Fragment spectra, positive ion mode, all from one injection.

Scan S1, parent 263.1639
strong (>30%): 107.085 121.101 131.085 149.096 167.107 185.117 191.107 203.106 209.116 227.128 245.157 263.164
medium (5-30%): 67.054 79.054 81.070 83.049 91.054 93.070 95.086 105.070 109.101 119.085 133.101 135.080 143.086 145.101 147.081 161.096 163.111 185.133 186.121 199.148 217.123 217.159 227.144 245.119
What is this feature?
Ion formula C16H23O3+; adduct and structure open. tR 201 s.
Annotated peaks: 263.164: C16H23O3+ (precursor); 217.159: C15H21O+ loss of CH2O2; 217.123: C14H17O2+ loss of C2H6O; 203.106: C13H15O2+ loss of C3H8O; 199.148: C15H19+ loss of CH2O2 + H2O; 191.107: C12H15O2+ loss of C4H8O; 185.133: C14H17+ loss of C2H6O3; 185.117: C10H17O3+ loss of C6H6; 167.107: C10H15O2+ loss of C6H8O; 163.111: C11H15O+ loss of C5H8O2; 161.096: C11H13O+ loss of C5H10O2; 149.096: C10H13O+ loss of C6H10O2; 147.081: C10H11O+ loss of C6H12O2; 145.101: C11H13+ loss of C5H10O3; 143.086: C11H11+ loss of C5H12O3; 135.080: C9H11O+ loss of C7H12O2; 133.101: C10H13+ loss of C6H10O3; 131.085: C10H11+ loss of C6H12O3; 121.101: C9H13+ loss of C7H10O3; 119.085: C9H11+ loss of C7H12O3; 109.101: C8H13+ loss of C8H10O3; 107.085: C8H11+ loss of C8H12O3; 105.070: C8H9+ loss of C8H14O3; 95.086: C7H11+ loss of C9H12O3; 93.070: C7H9+ loss of C9H14O3; 91.054: C7H7+ loss of C9H16O3; 83.049: C5H7O+ loss of C11H16O2; 81.070: C6H9+ loss of C10H14O3; 79.054: C6H7+ loss of C10H16O3; 67.054: C5H7+ loss of C11H16O3
Ranked candidates for C16H24O4 [M+H-H2O]+: CC1CCCC=CC2CC(O)CC2C(O)C=CC(=O)O1 0.10; something else 0.90

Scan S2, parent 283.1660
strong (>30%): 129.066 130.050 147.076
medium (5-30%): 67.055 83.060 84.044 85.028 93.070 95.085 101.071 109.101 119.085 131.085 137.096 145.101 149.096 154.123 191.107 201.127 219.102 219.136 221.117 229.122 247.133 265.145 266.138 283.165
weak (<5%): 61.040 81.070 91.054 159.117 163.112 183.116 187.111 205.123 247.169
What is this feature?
Ion formula C14H23N2O4+; adduct and structure open. Likely class: Carboxylic acids and derivatives. tR 201 s.
Annotated peaks: 283.165: C14H23N2O4+ (precursor); 266.138: C14H20NO4+ loss of NH3; 221.117: C13H17O3+ loss of CH6N2O; 219.102: C13H15O3+ loss of CH8N2O; 205.123: C13H17O2+ loss of CH6N2O2; 191.107: C12H15O2+ loss of C2H8N2O2; 187.111: C13H15O+ loss of CH8N2O3; 163.112: C11H15O+ loss of C3H8N2O3; 159.117: C12H15+ loss of C2H8N2O4; 154.123: C9H16NO+ loss of C5H7NO3; 149.096: C10H13O+ loss of C4H10N2O3; 147.076: C5H11N2O3+ loss of C9H12O; 145.101: C11H13+ loss of C3H10N2O4; 137.096: C9H13O+ loss of C5H10N2O3; 131.085: C10H11+ loss of C4H12N2O4; 130.050: C5H8NO3+ loss of C9H15NO; 129.066: C5H9N2O2+ loss of C9H14O2; 119.085: C9H11+ loss of C5H12N2O4; 109.101: C8H13+ loss of C6H10N2O4; 101.071: C4H9N2O+ loss of C10H14O3; 95.085: C7H11+ loss of C7H12N2O4; 93.070: C7H9+ loss of C7H14N2O4; 91.054: C7H7+ loss of C7H16N2O4; 85.028: C4H5O2+ loss of C10H18N2O2; 84.044: C4H6NO+ loss of C10H17NO3; 83.060: C4H7N2+; 81.070: C6H9+; 67.055: C5H7+

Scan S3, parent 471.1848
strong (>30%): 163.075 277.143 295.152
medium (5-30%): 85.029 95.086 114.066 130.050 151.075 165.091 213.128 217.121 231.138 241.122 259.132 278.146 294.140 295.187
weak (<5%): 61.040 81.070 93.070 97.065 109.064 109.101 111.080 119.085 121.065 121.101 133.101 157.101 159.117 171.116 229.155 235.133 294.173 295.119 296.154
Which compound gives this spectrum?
C22H31O11+; most likely C22H30O11 as [M+H]+. No structure assigned. tR 203 s.
Annotated peaks: 277.143: C16H21O4+ loss of C6H10O7; 259.132: C16H19O3+; 241.122: C16H17O2+; 231.138: C15H19O2+; 217.121: C14H17O2+; 213.128: C15H17O+; 165.091: C10H13O2+; 163.075: C10H11O2+; 151.075: C9H11O2+; 95.086: C7H11+; 85.029: C4H5O2+

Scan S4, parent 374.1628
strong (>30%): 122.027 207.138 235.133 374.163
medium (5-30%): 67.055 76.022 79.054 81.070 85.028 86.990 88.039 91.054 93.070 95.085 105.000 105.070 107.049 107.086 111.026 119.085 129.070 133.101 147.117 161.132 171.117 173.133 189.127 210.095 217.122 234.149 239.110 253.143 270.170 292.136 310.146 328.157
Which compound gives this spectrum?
Ion formula C17H28NO6S+; adduct and structure open. Likely class: Carboxylic acids and derivatives. tR 203 s.
Annotated peaks: 374.163: C17H28NO6S+ (precursor); 328.157: C16H26NO4S+ loss of CH2O2; 310.146: C16H24NO3S+ loss of CH2O2 + H2O; 292.136: C16H22NO2S+ loss of CH6O4; 270.170: C14H24NO4+ loss of C3H4O2S; 253.143: C14H21O4+ loss of C3H7NO2S; 239.110: C13H19O2S+ loss of C4H9NO4; 235.133: C14H19O3+ loss of C3H9NO3S; 234.149: C14H20NO2+ loss of C3H8O4S; 217.122: C14H17O2+ loss of C3H11NO4S; 210.095: C11H16NOS+ loss of C6H12O5; 207.138: C13H19O2+ loss of C4H9NO4S; 189.127: C13H17O+ loss of C4H11NO5S; 173.133: C13H17+; 171.117: C13H15+; 161.132: C12H17+; 147.117: C11H15+; 133.101: C10H13+; 129.070: C10H9+; 122.027: C3H8NO2S+; 119.085: C9H11+; 111.026: C6H7S+; 107.086: C8H11+; 107.049: C7H7O+; 105.070: C8H9+; 105.000: C3H5O2S+; 95.085: C7H11+; 93.070: C7H9+; 91.054: C7H7+; 88.039: C3H6NO2+; 86.990: C3H3OS+; 85.028: C4H5O2+; 81.070: C6H9+; 79.054: C6H7+; 76.022: C2H6NS+; 67.055: C5H7+

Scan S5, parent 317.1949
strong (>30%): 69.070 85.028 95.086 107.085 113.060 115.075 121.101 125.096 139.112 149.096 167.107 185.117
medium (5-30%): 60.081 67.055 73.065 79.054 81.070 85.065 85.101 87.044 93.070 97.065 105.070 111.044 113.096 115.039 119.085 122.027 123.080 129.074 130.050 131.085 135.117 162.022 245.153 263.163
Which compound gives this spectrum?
C16H29O6+; most likely C16H28O6 as [M+H]+. No structure assigned. tR 204 s.
Annotated peaks: 263.163: C16H23O3+ loss of 3 H2O; 245.153: C16H21O2+ loss of H8O4; 185.117: C10H17O3+ loss of C6H12O3; 167.107: C10H15O2+ loss of C6H14O4; 149.096: C10H13O+ loss of C6H16O5; 139.112: C9H15O+ loss of C7H14O5; 135.117: C10H15+ loss of C6H14O6; 131.085: C10H11+ loss of C6H18O6; 125.096: C8H13O+ loss of C8H16O5; 123.080: C8H11O+ loss of C8H18O5; 121.101: C9H13+ loss of C7H16O6; 119.085: C9H11+ loss of C7H18O6; 115.075: C6H11O2+; 115.039: C5H7O3+; 113.096: C7H13O+; 113.060: C6H9O2+; 111.044: C6H7O2+; 107.085: C8H11+; 105.070: C8H9+; 97.065: C6H9O+; 95.086: C7H11+; 93.070: C7H9+; 87.044: C4H7O2+; 85.101: C6H13+; 85.065: C5H9O+; 85.028: C4H5O2+; 81.070: C6H9+; 79.054: C6H7+; 73.065: C4H9O+; 69.070: C5H9+; 67.055: C5H7+

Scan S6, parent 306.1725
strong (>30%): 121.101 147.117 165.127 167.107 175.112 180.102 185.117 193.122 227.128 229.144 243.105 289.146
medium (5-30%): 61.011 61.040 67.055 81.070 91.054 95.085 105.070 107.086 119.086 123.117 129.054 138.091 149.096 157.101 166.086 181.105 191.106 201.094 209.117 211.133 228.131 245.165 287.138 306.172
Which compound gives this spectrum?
Formula only (level 4): ion C14H28NO4S+; adduct uncertain. tR 205 s.
Annotated peaks: 306.172: C14H28NO4S+ (precursor); 289.146: C14H25O4S+ loss of NH3; 243.105: C12H19O3S+ loss of C2H9NO; 229.144: C12H21O4+ loss of C2H7NS; 227.128: C12H19O4+ loss of C2H9NS; 211.133: C12H19O3+ loss of C2H9NOS; 209.117: C12H17O3+ loss of C2H11NOS; 201.094: C10H17O2S+ loss of C4H11NO2; 193.122: C12H17O2+ loss of C2H11NO2S; 191.106: C12H15O2+ loss of C2H13NO2S; 185.117: C10H17O3+ loss of C4H11NOS; 175.112: C12H15O+ loss of C2H13NO3S; 167.107: C10H15O2+ loss of C4H13NO2S; 166.086: C9H12NO2+ loss of C5H16O2S; 165.127: C11H17O+ loss of C3H11NO3S; 157.101: C12H13+ loss of C2H15NO4S; 149.096: C10H13O+ loss of C4H15NO3S; 147.117: C11H15+ loss of C3H13NO4S; 138.091: C8H12NO+ loss of C6H16O3S; 129.054: C6H9O3+ loss of C8H19NOS; 123.117: C9H15+ loss of C5H13NO4S; 121.101: C9H13+ loss of C5H15NO4S; 119.086: C9H11+ loss of C5H17NO4S; 107.086: C8H11+ loss of C6H17NO4S; 105.070: C8H9+; 95.085: C7H11+; 91.054: C7H7+; 81.070: C6H9+; 67.055: C5H7+; 61.011: C2H5S+

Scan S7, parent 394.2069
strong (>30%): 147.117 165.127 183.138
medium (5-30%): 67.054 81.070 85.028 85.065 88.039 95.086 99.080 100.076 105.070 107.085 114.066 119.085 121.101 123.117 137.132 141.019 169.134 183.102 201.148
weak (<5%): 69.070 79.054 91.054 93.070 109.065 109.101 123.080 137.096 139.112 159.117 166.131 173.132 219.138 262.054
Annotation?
C17H32NO9+; most likely C17H28O9 as [M+NH4]+. No structure assigned. tR 207 s.
Annotated peaks: 219.138: C14H19O2+ loss of C3H13NO7; 201.148: C11H21O3+ loss of C6H11NO6; 183.138: C11H19O2+; 183.102: C10H15O3+; 165.127: C11H17O+; 147.117: C11H15+; 141.019: C6H5O4+; 137.132: C10H17+; 123.117: C9H15+; 121.101: C9H13+; 119.085: C9H11+; 107.085: C8H11+; 105.070: C8H9+; 99.080: C6H11O+; 95.086: C7H11+; 85.065: C5H9O+; 85.028: C4H5O2+; 81.070: C6H9+; 69.070: C5H9+; 67.054: C5H7+

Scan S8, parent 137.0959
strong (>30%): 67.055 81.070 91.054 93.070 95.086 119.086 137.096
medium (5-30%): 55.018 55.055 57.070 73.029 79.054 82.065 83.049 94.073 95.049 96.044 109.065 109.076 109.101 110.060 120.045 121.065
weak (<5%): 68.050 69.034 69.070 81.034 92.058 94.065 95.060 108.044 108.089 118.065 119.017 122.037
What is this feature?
Ion formula C9H13O+; adduct and structure open. tR 207 s.
Annotated peaks: 137.096: C9H13O+ (precursor); 121.065: C8H9O+ loss of CH4; 119.086: C9H11+ loss of H2O; 109.101: C8H13+ loss of CO; 109.065: C7H9O+ loss of C2H4; 95.086: C7H11+ loss of C2H2O; 95.049: C6H7O+ loss of C3H6; 93.070: C7H9+ loss of C2H4O; 91.054: C7H7+ loss of C2H6O; 83.049: C5H7O+ loss of C4H6; 81.070: C6H9+ loss of C3H4O; 79.054: C6H7+ loss of C3H6O; 67.055: C5H7+ loss of C4H6O; 57.070: C4H9+ loss of C5H4O; 55.055: C4H7+ loss of C5H6O; 55.018: C3H3O+ loss of C6H10

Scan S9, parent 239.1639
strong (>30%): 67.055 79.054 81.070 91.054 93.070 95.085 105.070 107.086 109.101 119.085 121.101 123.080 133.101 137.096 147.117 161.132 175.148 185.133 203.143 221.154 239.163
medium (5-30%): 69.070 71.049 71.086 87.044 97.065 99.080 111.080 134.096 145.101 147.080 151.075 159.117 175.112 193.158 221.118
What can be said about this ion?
Ion formula C14H23O3+; adduct and structure open. tR 207 s.
Annotated peaks: 239.163: C14H23O3+ (precursor); 221.154: C14H21O2+ loss of H2O; 203.143: C14H19O+ loss of 2 H2O; 193.158: C13H21O+ loss of CH2O2; 185.133: C14H17+ loss of 3 H2O; 175.148: C13H19+ loss of CH2O2 + H2O; 175.112: C12H15O+ loss of C2H8O2; 161.132: C12H17+ loss of C2H6O3; 159.117: C12H15+ loss of C2H8O3; 151.075: C9H11O2+ loss of C5H12O; 147.117: C11H15+ loss of C3H8O3; 145.101: C11H13+ loss of C3H10O3; 137.096: C9H13O+ loss of C5H10O2; 133.101: C10H13+ loss of C4H10O3; 123.080: C8H11O+ loss of C6H12O2; 121.101: C9H13+ loss of C5H10O3; 119.085: C9H11+ loss of C5H12O3; 111.080: C7H11O+ loss of C7H12O2; 109.101: C8H13+ loss of C6H10O3; 107.086: C8H11+ loss of C6H12O3; 105.070: C8H9+ loss of C6H14O3; 99.080: C6H11O+ loss of C8H12O2; 97.065: C6H9O+ loss of C8H14O2; 95.085: C7H11+ loss of C7H12O3; 93.070: C7H9+ loss of C7H14O3; 91.054: C7H7+ loss of C7H16O3; 87.044: C4H7O2+ loss of C10H16O; 81.070: C6H9+ loss of C8H14O3; 79.054: C6H7+ loss of C8H16O3; 71.086: C5H11+ loss of C9H12O3; 71.049: C4H7O+ loss of C10H16O2; 69.070: C5H9+ loss of C9H14O3; 67.055: C5H7+ loss of C9H16O3

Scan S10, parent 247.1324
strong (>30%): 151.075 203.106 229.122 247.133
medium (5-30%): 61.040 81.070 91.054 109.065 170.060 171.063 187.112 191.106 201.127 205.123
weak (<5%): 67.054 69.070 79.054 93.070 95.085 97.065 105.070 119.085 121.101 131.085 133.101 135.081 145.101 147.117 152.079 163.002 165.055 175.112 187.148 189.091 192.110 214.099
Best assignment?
Ion formula C15H19O3+; adduct and structure open. Likely class: Benzopyrans. tR 209 s.
Annotated peaks: 247.133: C15H19O3+ (precursor); 229.122: C15H17O2+ loss of H2O; 205.123: C13H17O2+ loss of C2H2O; 203.106: C13H15O2+ loss of C2H4O; 201.127: C14H17O+ loss of CH2O2; 191.106: C12H15O2+ loss of C3H4O; 189.091: C12H13O2+ loss of C3H6O; 187.112: C13H15O+ loss of C2H4O2; 151.075: C9H11O2+ loss of C6H8O; 119.085: C9H11+ loss of C6H8O3; 109.065: C7H9O+ loss of C8H10O2; 105.070: C8H9+ loss of C7H10O3; 97.065: C6H9O+ loss of C9H10O2; 95.085: C7H11+ loss of C8H8O3; 91.054: C7H7+ loss of C8H12O3; 81.070: C6H9+ loss of C9H10O3; 69.070: C5H9+ loss of C10H10O3

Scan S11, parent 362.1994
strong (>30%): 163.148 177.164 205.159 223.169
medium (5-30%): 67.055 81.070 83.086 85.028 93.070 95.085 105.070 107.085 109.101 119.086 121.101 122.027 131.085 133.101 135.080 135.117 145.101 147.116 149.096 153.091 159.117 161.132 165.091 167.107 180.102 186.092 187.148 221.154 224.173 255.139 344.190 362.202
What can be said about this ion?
C17H32NO5S+; most likely C17H31NO5S as [M+H]+. No structure assigned. tR 209 s.
Annotated peaks: 362.202: C17H32NO5S+ (precursor); 344.190: C17H30NO4S+ loss of H2O; 223.169: C14H23O2+ loss of C3H9NO3S; 221.154: C14H21O2+ loss of C3H11NO3S; 205.159: C14H21O+ loss of C3H11NO4S; 187.148: C14H19+ loss of C3H13NO5S; 186.092: C12H12NO+ loss of C5H20O4S; 180.102: C10H14NO2+ loss of C7H18O3S; 177.164: C13H21+ loss of C4H11NO5S; 167.107: C10H15O2+ loss of C7H17NO3S; 165.091: C10H13O2+ loss of C7H19NO3S; 163.148: C12H19+ loss of C5H13NO5S; 161.132: C12H17+; 159.117: C12H15+; 153.091: C9H13O2+; 149.096: C10H13O+; 147.116: C11H15+; 145.101: C11H13+; 135.117: C10H15+; 135.080: C9H11O+; 133.101: C10H13+; 131.085: C10H11+; 122.027: C3H8NO2S+; 121.101: C9H13+; 119.086: C9H11+; 109.101: C8H13+; 107.085: C8H11+; 105.070: C8H9+; 95.085: C7H11+; 93.070: C7H9+; 85.028: C4H5O2+; 83.086: C6H11+; 81.070: C6H9+; 67.055: C5H7+

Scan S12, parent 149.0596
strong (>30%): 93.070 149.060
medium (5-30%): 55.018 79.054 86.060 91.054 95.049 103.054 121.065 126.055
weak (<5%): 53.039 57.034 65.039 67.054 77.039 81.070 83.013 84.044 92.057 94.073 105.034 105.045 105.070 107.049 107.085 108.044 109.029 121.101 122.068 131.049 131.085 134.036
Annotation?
Ion formula C9H9O2+; adduct and structure open. May be an in-source fragment. tR 210 s.
Annotated peaks: 149.060: C9H9O2+ (precursor); 121.065: C8H9O+ loss of CO; 107.049: C7H7O+ loss of C2H2O; 105.034: C7H5O+ loss of C2H4O; 103.054: C8H7+ loss of CH2O2; 95.049: C6H7O+ loss of C3H2O; 93.070: C7H9+ loss of C2O2; 91.054: C7H7+ loss of C2H2O2; 83.013: C4H3O2+ loss of C5H6; 79.054: C6H7+ loss of C3H2O2; 57.034: C3H5O+ loss of C6H4O; 55.018: C3H3O+ loss of C6H6O

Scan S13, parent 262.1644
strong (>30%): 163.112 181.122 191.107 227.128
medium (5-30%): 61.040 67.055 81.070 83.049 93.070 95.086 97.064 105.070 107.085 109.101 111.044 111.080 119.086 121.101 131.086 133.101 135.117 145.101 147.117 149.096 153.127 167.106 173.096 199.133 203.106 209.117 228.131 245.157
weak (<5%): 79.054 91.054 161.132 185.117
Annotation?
C12H24NO5+; most likely C12H20O5 as [M+NH4]+. No structure assigned. tR 211 s.
Annotated peaks: 227.128: C12H19O4+ loss of H2O + NH3; 209.117: C12H17O3+ loss of 2 H2O + NH3; 199.133: C11H19O3+ loss of CH5NO2; 191.107: C12H15O2+ loss of H9NO3; 185.117: C10H17O3+ loss of C2H7NO2; 181.122: C11H17O2+ loss of CH7NO3; 173.096: C12H13O+ loss of H11NO4; 167.106: C10H15O2+ loss of C2H9NO3; 163.112: C11H15O+ loss of CH9NO4; 153.127: C10H17O+ loss of C2H7NO4; 149.096: C10H13O+ loss of C2H11NO4; 147.117: C11H15+ loss of CH9NO5; 145.101: C11H13+ loss of CH11NO5; 135.117: C10H15+ loss of C2H9NO5; 133.101: C10H13+ loss of C2H11NO5; 131.086: C10H11+ loss of C2H13NO5; 121.101: C9H13+ loss of C3H11NO5; 119.086: C9H11+ loss of C3H13NO5; 111.080: C7H11O+ loss of C5H13NO4; 111.044: C6H7O2+ loss of C6H17NO3; 109.101: C8H13+ loss of C4H11NO5; 107.085: C8H11+ loss of C4H13NO5; 105.070: C8H9+ loss of C4H15NO5; 97.064: C6H9O+ loss of C6H15NO4; 95.086: C7H11+ loss of C5H13NO5; 93.070: C7H9+ loss of C5H15NO5; 91.054: C7H7+ loss of C5H17NO5; 83.049: C5H7O+ loss of C7H17NO4; 81.070: C6H9+ loss of C6H15NO5; 79.054: C6H7+ loss of C6H17NO5; 67.055: C5H7+ loss of C7H17NO5

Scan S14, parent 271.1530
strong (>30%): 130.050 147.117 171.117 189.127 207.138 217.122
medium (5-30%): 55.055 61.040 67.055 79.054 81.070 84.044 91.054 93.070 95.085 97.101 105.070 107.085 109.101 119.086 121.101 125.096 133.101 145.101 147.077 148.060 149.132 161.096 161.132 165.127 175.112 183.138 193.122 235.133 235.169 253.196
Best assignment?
Ion formula C14H23O5+; adduct and structure open. This ion alone may not settle the call. tR 212 s.
Annotated peaks: 235.133: C14H19O3+ loss of 2 H2O; 217.122: C14H17O2+ loss of 3 H2O; 207.138: C13H19O2+ loss of CH2O2 + H2O; 193.122: C12H17O2+ loss of C2H6O3; 189.127: C13H17O+ loss of CH6O4; 183.138: C11H19O2+ loss of C3H4O3; 175.112: C12H15O+ loss of C2H8O4; 171.117: C13H15+ loss of CH8O5; 165.127: C11H17O+ loss of C3H6O4; 161.132: C12H17+ loss of C2H6O5; 161.096: C11H13O+ loss of C3H10O4; 149.132: C11H17+ loss of C3H6O5; 147.117: C11H15+ loss of C3H8O5; 145.101: C11H13+ loss of C3H10O5; 133.101: C10H13+ loss of C4H10O5; 125.096: C8H13O+ loss of C6H10O4; 121.101: C9H13+ loss of C5H10O5; 119.086: C9H11+ loss of C5H12O5; 109.101: C8H13+ loss of C6H10O5; 107.085: C8H11+ loss of C6H12O5; 105.070: C8H9+ loss of C6H14O5; 97.101: C7H13+ loss of C7H10O5; 95.085: C7H11+ loss of C7H12O5; 93.070: C7H9+ loss of C7H14O5; 91.054: C7H7+ loss of C7H16O5; 81.070: C6H9+ loss of C8H14O5; 79.054: C6H7+ loss of C8H16O5; 67.055: C5H7+; 55.055: C4H7+

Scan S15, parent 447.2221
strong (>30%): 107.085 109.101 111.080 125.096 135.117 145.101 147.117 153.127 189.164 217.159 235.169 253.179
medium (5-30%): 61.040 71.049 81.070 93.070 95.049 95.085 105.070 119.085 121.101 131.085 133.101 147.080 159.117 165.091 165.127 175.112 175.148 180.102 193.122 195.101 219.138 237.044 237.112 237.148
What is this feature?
Ion formula C21H35O10+; adduct and structure open. tR 213 s.
Annotated peaks: 253.179: C15H25O3+ loss of C6H10O7; 237.148: C14H21O3+; 237.112: C13H17O4+; 235.169: C15H23O2+; 219.138: C14H19O2+; 217.159: C15H21O+; 195.101: C11H15O3+; 193.122: C12H17O2+; 189.164: C14H21+; 175.148: C13H19+; 175.112: C12H15O+; 165.127: C11H17O+; 165.091: C10H13O2+; 159.117: C12H15+; 153.127: C10H17O+; 147.117: C11H15+; 147.080: C10H11O+; 145.101: C11H13+; 135.117: C10H15+; 133.101: C10H13+; 131.085: C10H11+; 125.096: C8H13O+; 121.101: C9H13+; 119.085: C9H11+; 111.080: C7H11O+; 109.101: C8H13+; 107.085: C8H11+; 105.070: C8H9+; 95.085: C7H11+; 95.049: C6H7O+; 93.070: C7H9+; 81.070: C6H9+; 71.049: C4H7O+

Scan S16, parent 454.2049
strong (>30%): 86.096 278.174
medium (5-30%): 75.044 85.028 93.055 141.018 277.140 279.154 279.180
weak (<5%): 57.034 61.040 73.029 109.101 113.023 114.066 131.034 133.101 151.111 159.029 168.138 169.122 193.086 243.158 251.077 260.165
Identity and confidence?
C22H32NO9+; most likely C22H31NO9 as [M+H]+. No structure assigned. Likely class: Organooxygen compounds. tR 214 s.
Annotated peaks: 278.174: C16H24NO3+ loss of C6H8O6; 169.122: C10H17O2+; 141.018: C6H5O4+; 93.055: C3H9O3+; 86.096: C5H12N+; 85.028: C4H5O2+; 75.044: C3H7O2+; 57.034: C3H5O+
Ranked candidates for C22H31NO9 [M+H]+: O=C(O)C1OC(Oc2cc(CCCCC(=O)N3CCCCC3)ccc2O)C(O)C(O)C1O (in silico) 0.09; O=C(O)C1OC(Oc2ccc(CCCCC(=O)N3CCCCC3)cc2O)C(O)C(O)C1O (in silico) 0.07; something else 0.84

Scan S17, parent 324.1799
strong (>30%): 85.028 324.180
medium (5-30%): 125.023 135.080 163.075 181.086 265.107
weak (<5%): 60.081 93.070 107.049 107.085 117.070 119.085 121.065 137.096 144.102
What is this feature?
Ion formula C17H26NO5+; adduct and structure open. Likely class: Fatty Acyls. tR 214 s.
Annotated peaks: 324.180: C17H26NO5+ (precursor); 265.107: C14H17O5+ loss of C3H9N; 181.086: C10H13O3+ loss of C7H13NO2; 163.075: C10H11O2+ loss of C7H15NO3; 135.080: C9H11O+ loss of C8H15NO4; 125.023: C6H5O3+ loss of C11H21NO2; 85.028: C4H5O2+; 60.081: C3H10N+

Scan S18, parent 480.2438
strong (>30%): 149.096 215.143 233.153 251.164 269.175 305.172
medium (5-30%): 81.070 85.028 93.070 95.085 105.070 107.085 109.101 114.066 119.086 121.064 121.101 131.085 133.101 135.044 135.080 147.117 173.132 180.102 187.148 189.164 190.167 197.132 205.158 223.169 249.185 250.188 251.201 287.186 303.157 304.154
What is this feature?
C21H38NO11+; most likely C21H34O11 as [M+NH4]+. No structure assigned. tR 215 s.
Annotated peaks: 287.186: C15H27O5+ loss of C6H11NO6; 269.175: C15H25O4+; 251.201: C16H27O2+; 251.164: C15H23O3+; 249.185: C16H25O2+; 233.153: C15H21O2+; 223.169: C14H23O2+; 215.143: C15H19O+; 205.158: C14H21O+; 197.132: C15H17+; 189.164: C14H21+; 187.148: C14H19+; 180.102: C10H14NO2+; 173.132: C13H17+; 149.096: C10H13O+; 147.117: C11H15+; 135.080: C9H11O+; 135.044: C8H7O2+; 133.101: C10H13+; 131.085: C10H11+; 121.101: C9H13+; 121.064: C8H9O+; 119.086: C9H11+; 109.101: C8H13+; 107.085: C8H11+; 105.070: C8H9+; 95.085: C7H11+; 93.070: C7H9+; 85.028: C4H5O2+; 81.070: C6H9+

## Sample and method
Species: Homo sapiens
Mass spectrometer: Q Exactive
Study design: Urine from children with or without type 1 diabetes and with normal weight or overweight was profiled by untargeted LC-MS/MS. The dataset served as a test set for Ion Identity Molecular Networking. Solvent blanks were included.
Method: C18 RP-UHPLC, positive mode, Q Exactive
Material: urine
Clinical group: no diabetes, overweight
Project: IIN - Seed Urine Data
